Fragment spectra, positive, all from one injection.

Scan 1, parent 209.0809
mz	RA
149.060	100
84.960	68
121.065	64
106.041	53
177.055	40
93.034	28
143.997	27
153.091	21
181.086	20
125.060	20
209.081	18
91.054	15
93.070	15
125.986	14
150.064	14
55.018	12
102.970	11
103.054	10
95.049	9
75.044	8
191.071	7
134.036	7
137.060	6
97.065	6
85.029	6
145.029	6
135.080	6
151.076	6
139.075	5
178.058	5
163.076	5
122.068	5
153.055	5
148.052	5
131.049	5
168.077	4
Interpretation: Composition C11H13O4+; not identified further. Observed at 3.4 min.
Peak formulas, by exact mass: 209.081 = precursor; 191.071 = C11H11O3+; 181.086 = C10H13O3+; 177.055 = C10H9O3+; 163.076 = C10H11O2+; 153.091 = C9H13O2+; 153.055 = C8H9O3+; 151.076 = C9H11O2+; 149.060 = C9H9O2+; 145.029 = C9H5O2+; 139.075 = C8H11O2+; 137.060 = C8H9O2+; 135.080 = C9H11O+; 131.049 = C9H7O+; 125.060 = C7H9O2+; 121.065 = C8H9O+; 106.041 = C7H6O+•; 103.054 = C8H7+; 97.065 = C6H9O+; 95.049 = C6H7O+; 93.070 = C7H9+; 93.034 = C6H5O+; 91.054 = C7H7+; 85.029 = C4H5O2+; 75.044 = C3H7O2+; 55.018 = C3H3O+

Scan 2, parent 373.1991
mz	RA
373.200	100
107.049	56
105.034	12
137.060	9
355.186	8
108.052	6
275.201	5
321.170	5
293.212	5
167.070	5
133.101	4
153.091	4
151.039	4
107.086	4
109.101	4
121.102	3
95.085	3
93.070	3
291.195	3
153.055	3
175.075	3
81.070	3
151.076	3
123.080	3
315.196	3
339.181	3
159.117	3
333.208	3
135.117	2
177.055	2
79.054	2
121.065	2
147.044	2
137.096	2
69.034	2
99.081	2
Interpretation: Likely formula C20H30O5 ([M+Na]+, ion C20H30NaO5+). Observed at 3.4 min.
Peak formulas, by exact mass: 373.200 = precursor; 355.186 = C20H28NaO4+; 333.208 = C20H29O4+; 321.170 = C18H25O5+; 315.196 = C20H27O3+; 293.212 = C18H29O3+; 291.195 = C18H27O3+; 275.201 = C18H27O2+; 175.075 = C11H11O2+; 167.070 = C9H11O3+; 159.117 = C12H15+; 153.091 = C9H13O2+; 153.055 = C8H9O3+; 151.076 = C9H11O2+; 151.039 = C8H7O3+; 137.060 = C8H9O2+; 135.117 = C10H15+; 133.101 = C10H13+; 123.080 = C8H11O+; 121.102 = C9H13+; 109.101 = C8H13+; 107.086 = C8H11+; 107.049 = C7H7O+; 105.034 = C7H5O+; 95.085 = C7H11+; 93.070 = C7H9+; 81.070 = C6H9+

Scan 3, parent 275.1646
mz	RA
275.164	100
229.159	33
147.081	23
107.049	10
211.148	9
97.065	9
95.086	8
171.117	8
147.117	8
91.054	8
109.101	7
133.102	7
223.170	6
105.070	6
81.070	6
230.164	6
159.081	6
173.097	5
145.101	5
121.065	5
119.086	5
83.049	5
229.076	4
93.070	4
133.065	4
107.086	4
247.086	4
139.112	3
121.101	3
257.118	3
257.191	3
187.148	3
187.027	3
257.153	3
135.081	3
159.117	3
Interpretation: Composition C17H23O3+; not identified further. Observed at 3.4 min.
Peak formulas, by exact mass: 275.164 = precursor; 257.153 = C17H21O2+; 229.159 = C16H21O+; 211.148 = C16H19+; 187.148 = C14H19+; 173.097 = C12H13O+; 171.117 = C13H15+; 159.117 = C12H15+; 159.081 = C11H11O+; 147.117 = C11H15+; 147.081 = C10H11O+; 145.101 = C11H13+; 139.112 = C9H15O+; 135.081 = C9H11O+; 133.102 = C10H13+; 133.065 = C9H9O+; 121.101 = C9H13+; 121.065 = C8H9O+; 119.086 = C9H11+; 109.101 = C8H13+; 107.086 = C8H11+; 107.049 = C7H7O+; 105.070 = C8H9+; 97.065 = C6H9O+; 95.086 = C7H11+; 93.070 = C7H9+; 91.054 = C7H7+; 83.049 = C5H7O+; 81.070 = C6H9+

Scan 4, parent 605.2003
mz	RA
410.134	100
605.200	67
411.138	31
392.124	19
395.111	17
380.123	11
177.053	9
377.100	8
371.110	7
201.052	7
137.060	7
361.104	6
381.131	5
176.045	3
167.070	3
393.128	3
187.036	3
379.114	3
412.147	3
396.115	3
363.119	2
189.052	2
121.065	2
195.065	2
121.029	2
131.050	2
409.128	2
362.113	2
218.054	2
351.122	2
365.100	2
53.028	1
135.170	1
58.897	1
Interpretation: Likely formula C31H34O11 ([M+Na]+, ion C31H34NaO11+). Likely class: 2-arylbenzofuran flavonoids. Observed at 3.4 min.
Peak formulas, by exact mass: 605.200 = precursor; 381.131 = C20H22NaO6+; 380.123 = C20H21NaO6+•; 377.100 = C20H18NaO6+; 371.110 = C18H20NaO7+; 361.104 = C20H18NaO5+; 201.052 = C10H10NaO3+; 177.053 = C8H10NaO3+; 137.060 = C8H9O2+
Ranked candidates for C31H34O11 [M+Na]+: 18% COc1cc(C(=O)C(CO)Oc2c(OC)cc(C3Oc4c(OC)cc(C=CCO)cc4C3CO)cc2OC)ccc1O (in silico); 82% something else

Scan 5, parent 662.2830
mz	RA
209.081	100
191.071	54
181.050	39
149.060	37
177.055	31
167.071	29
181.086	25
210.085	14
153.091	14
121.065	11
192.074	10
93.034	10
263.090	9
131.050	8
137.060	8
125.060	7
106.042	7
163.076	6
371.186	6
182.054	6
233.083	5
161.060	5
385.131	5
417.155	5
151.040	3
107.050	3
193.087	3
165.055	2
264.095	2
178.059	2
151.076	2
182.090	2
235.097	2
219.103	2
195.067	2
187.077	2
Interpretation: Likely formula C33H40O13 ([M+NH4]+, ion C33H44NO13+). Observed at 3.4 min.
Peak formulas, by exact mass: 417.155 = C22H25O8+; 385.131 = C21H21O7+; 371.186 = C22H27O5+; 263.090 = C14H15O5+; 209.081 = C11H13O4+; 191.071 = C11H11O3+; 181.086 = C10H13O3+; 181.050 = C9H9O4+; 177.055 = C10H9O3+; 167.071 = C9H11O3+; 163.076 = C10H11O2+; 161.060 = C10H9O2+; 153.091 = C9H13O2+; 149.060 = C9H9O2+; 137.060 = C8H9O2+; 131.050 = C9H7O+; 125.060 = C7H9O2+; 121.065 = C8H9O+; 93.034 = C6H5O+

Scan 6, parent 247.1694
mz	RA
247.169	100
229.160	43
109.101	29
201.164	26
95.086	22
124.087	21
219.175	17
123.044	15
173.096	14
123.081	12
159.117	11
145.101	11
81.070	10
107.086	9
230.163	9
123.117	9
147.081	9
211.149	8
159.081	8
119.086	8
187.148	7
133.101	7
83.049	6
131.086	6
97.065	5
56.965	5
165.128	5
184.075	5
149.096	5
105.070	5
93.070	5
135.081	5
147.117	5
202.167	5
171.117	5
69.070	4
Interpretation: Composition C16H23O2+; not identified further. Observed at 3.4 min.
Peak formulas, by exact mass: 247.169 = precursor; 229.160 = C16H21O+; 219.175 = C15H23O+; 211.149 = C16H19+; 201.164 = C15H21+; 187.148 = C14H19+; 173.096 = C12H13O+; 171.117 = C13H15+; 165.128 = C11H17O+; 159.117 = C12H15+; 159.081 = C11H11O+; 149.096 = C10H13O+; 147.117 = C11H15+; 147.081 = C10H11O+; 145.101 = C11H13+; 135.081 = C9H11O+; 133.101 = C10H13+; 131.086 = C10H11+; 123.117 = C9H15+; 123.081 = C8H11O+; 123.044 = C7H7O2+; 119.086 = C9H11+; 109.101 = C8H13+; 107.086 = C8H11+; 105.070 = C8H9+; 97.065 = C6H9O+; 95.086 = C7H11+; 93.070 = C7H9+; 83.049 = C5H7O+; 81.070 = C6H9+; 69.070 = C5H9+

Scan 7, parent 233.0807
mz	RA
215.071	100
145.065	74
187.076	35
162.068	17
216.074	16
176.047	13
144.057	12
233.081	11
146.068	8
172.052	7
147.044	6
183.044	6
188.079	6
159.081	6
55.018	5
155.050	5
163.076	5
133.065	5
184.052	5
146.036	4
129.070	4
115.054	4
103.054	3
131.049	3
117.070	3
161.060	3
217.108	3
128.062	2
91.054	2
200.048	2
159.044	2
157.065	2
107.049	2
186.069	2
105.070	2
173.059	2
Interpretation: Likely formula C13H12O4 ([M+H]+, ion C13H13O4+). Observed at 3.5 min.
Peak formulas, by exact mass: 233.081 = precursor; 215.071 = C13H11O3+; 187.076 = C12H11O2+; 183.044 = C12H7O2+; 176.047 = C10H8O3+•; 163.076 = C10H11O2+; 162.068 = C10H10O2+•; 159.081 = C11H11O+; 155.050 = C11H7O+; 147.044 = C9H7O2+; 145.065 = C10H9O+; 144.057 = C10H8O+•; 133.065 = C9H9O+; 129.070 = C10H9+; 55.018 = C3H3O+

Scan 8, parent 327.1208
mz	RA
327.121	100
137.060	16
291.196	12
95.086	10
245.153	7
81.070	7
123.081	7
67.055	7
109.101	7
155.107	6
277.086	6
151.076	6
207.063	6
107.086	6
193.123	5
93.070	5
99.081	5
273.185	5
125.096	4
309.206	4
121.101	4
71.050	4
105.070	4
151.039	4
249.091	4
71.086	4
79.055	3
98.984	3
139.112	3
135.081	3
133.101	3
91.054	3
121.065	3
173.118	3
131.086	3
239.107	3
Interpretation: Composition C19H19O5+; not identified further. Observed at 3.6 min.
Peak formulas, by exact mass: 327.121 = precursor; 277.086 = C18H13O3+; 249.091 = C17H13O2+; 239.107 = C16H15O2+; 151.076 = C9H11O2+; 151.039 = C8H7O3+; 137.060 = C8H9O2+; 135.081 = C9H11O+; 133.101 = C10H13+; 131.086 = C10H11+; 125.096 = C8H13O+; 123.081 = C8H11O+; 121.101 = C9H13+; 121.065 = C8H9O+; 109.101 = C8H13+; 107.086 = C8H11+; 105.070 = C8H9+; 99.081 = C6H11O+; 95.086 = C7H11+; 93.070 = C7H9+; 91.054 = C7H7+; 81.070 = C6H9+; 79.055 = C6H7+; 71.086 = C5H11+; 71.050 = C4H7O+; 67.055 = C5H7+

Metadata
Instrument: Q Exactive
Run type: medium control
Material: bedding
Data set: ONR RatStudy
Keywords: Sleep Deprivation
MassIVE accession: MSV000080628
